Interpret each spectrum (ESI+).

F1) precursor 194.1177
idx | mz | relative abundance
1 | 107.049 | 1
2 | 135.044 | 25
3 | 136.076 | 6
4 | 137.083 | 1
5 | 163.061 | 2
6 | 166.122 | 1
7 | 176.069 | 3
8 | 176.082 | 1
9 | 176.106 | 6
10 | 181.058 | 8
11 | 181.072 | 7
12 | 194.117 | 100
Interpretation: Fragments: 176.106 C11H14NO+, 166.122 C10H16NO+, 136.076 C8H10NO+, 135.044 C8H7O2+. Ion formula C11H16NO2+; adduct and structure open. RT = 2.7 min

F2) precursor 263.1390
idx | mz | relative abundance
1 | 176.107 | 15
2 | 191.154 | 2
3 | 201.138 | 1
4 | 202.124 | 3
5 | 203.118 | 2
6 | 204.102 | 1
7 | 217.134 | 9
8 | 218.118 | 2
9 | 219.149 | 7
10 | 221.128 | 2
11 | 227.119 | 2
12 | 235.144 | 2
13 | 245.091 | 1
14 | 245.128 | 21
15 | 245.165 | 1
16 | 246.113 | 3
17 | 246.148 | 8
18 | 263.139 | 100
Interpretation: Ion formula C14H19N2O3+; adduct and structure open. RT = 2.7 min

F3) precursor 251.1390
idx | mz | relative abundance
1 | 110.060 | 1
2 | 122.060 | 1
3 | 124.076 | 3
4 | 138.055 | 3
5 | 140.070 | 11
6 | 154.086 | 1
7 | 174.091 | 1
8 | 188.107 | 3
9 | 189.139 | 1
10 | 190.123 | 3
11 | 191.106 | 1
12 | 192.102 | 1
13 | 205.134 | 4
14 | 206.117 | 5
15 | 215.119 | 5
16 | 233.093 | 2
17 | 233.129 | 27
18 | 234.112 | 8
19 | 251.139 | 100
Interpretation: Ion formula C13H19N2O3+; adduct and structure open. RT = 2.7 min

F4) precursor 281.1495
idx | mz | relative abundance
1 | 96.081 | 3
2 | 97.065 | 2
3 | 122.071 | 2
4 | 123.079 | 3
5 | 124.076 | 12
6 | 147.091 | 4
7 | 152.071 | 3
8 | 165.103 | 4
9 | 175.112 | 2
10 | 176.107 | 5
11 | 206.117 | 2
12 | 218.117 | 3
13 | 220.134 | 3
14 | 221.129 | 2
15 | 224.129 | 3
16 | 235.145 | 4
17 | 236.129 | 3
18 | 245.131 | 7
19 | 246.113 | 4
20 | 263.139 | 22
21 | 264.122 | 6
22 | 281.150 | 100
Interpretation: Main product ions: 263.139 C14H19N2O3+, 176.107 C11H14NO+, 165.103 C9H13N2O+, 124.076 C7H10NO+. Ion formula C14H21N2O4+; adduct and structure open. RT = 2.7 min

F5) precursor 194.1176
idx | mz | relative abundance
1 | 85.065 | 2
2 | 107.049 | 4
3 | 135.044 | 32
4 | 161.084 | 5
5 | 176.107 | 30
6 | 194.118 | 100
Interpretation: Fragments: 176.107 C11H14NO+, 135.044 C8H7O2+, 107.049 C7H7O+, 85.065 C5H9O+. Ion formula C11H16NO2+; adduct and structure open. RT = 2.8 min

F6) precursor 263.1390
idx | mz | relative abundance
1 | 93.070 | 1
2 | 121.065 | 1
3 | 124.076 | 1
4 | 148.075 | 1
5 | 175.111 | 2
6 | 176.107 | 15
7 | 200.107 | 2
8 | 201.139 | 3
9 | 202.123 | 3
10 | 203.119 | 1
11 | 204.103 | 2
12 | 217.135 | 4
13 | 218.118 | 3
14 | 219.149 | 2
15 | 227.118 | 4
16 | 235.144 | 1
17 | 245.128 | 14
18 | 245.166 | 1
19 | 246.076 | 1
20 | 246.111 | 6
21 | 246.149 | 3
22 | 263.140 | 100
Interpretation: Fragment formulas: 245.128 C14H17N2O2+, 227.118 C14H15N2O+, 218.118 C13H16NO2+, 202.123 C13H16NO+, 201.139 C13H17N2+, 176.107 C11H14NO+. Ion formula C14H19N2O3+; adduct and structure open. RT = 2.8 min

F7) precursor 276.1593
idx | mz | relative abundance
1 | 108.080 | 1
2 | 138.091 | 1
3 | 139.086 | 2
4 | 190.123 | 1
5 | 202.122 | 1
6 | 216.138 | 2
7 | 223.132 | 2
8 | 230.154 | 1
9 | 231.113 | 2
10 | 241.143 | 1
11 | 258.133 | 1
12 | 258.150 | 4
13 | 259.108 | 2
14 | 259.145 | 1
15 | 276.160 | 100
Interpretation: Main product ions: 258.150 C16H20NO2+, 223.132 C13H19O3+, 216.138 C14H18NO+. Ion formula C16H22NO3+; adduct and structure open. RT = 2.8 min.
Ranked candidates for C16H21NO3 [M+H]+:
- Annotine, CC12CC34C5CCCN3CC=CC4(O)C1CC5OC2=O (0.13)
- O=C1CC2=C(CCCN3CCC4=CCC(O)CC423)CO1 (0.06)
- Annotinine, CC1CC23C4CCCN2CC2OC2C13C1CC4OC1=O (0.04)
- something else (0.77)

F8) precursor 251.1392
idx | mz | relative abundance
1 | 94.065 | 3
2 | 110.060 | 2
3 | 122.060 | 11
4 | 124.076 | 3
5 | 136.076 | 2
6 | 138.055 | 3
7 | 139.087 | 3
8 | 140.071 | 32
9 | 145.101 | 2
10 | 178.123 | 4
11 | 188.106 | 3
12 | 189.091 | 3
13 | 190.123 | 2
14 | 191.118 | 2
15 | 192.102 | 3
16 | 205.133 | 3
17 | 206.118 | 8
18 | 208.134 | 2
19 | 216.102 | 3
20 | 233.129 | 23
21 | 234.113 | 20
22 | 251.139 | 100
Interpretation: Main product ions: 233.129 C13H17N2O2+, 140.071 C7H10NO2+. Ion C13H19N2O3+, likely [M+H]+ of C13H18N2O3; structure open. RT = 2.8 min

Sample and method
Source given for the study: environmental samples
Acquired on: Q Exactive
Method: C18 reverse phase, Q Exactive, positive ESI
Extract: solid phase extraction (PPL), methanol
Material: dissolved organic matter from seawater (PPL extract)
Title: Lab ETNP 2017 and 2018
